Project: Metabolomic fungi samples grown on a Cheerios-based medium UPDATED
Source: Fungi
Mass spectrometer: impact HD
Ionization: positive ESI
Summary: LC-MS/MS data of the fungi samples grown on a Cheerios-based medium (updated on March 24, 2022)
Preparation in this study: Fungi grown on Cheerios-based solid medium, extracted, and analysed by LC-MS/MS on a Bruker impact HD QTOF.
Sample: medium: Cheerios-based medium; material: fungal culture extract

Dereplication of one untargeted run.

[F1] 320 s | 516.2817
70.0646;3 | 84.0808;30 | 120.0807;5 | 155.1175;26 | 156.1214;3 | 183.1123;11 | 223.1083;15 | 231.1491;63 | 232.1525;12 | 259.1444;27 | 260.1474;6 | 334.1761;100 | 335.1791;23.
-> Likely formula C26H37N5O6 ([M+H]+, ion C26H38N5O6+).
Fragment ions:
334.1761 C17H24N3O4+
231.1491 C14H19N2O+
183.1123 C9H15N2O2+
155.1175 C8H15N2O+
120.0807 C8H10N+
84.0808 C5H10N+

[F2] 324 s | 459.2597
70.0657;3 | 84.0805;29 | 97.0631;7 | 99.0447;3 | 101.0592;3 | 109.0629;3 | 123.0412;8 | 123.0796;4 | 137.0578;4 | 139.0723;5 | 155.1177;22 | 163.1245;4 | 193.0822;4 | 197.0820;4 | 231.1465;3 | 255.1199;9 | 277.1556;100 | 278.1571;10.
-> Likely formula C24H34N4O5 ([M+H]+, ion C24H35N4O5+).
Fragment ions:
277.1556 C18H19N3+•
197.0820 C11H9N4+
155.1177 C8H15N2O+
84.0805 C5H10N+

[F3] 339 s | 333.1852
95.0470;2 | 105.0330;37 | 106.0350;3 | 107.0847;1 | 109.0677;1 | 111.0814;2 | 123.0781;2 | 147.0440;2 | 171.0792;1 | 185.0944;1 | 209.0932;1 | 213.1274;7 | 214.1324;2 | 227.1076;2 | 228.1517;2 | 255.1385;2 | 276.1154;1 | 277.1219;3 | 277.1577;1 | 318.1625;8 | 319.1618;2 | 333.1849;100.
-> Composition C23H25O2+; not identified further.
Fragment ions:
333.1849 C23H25O2+ (precursor)
277.1219 C19H17O2+ (loss of C4H8)
213.1274 C15H17O+
147.0440 C9H7O2+
105.0330 C7H5O+

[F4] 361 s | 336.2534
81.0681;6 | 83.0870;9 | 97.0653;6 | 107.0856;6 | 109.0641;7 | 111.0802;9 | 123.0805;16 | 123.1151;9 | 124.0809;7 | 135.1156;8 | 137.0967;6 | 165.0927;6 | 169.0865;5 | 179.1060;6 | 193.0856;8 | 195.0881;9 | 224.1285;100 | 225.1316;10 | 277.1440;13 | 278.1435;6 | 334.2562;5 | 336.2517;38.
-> Composition C20H34NO3+; not identified further.
Fragment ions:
336.2517 C20H34NO3+ (precursor)
224.1285 C12H18NO3+
193.0856 C11H13O3+
179.1060 C11H15O2+
135.1156 C10H15+
111.0802 C7H11O+
109.0641 C7H9O+
107.0856 C8H11+
97.0653 C6H9O+

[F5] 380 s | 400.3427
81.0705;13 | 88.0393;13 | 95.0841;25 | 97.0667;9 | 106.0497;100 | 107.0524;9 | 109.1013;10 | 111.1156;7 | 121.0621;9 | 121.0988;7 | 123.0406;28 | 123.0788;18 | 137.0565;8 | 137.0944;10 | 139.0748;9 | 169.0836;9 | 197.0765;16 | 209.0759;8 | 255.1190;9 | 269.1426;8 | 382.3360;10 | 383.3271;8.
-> Composition C23H46NO4+; not identified further.
Fragment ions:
139.0748 C8H11O2+
111.1156 C8H15+
109.1013 C8H13+
106.0497 C3H8NO3+
88.0393 C3H6NO2+
81.0705 C6H9+
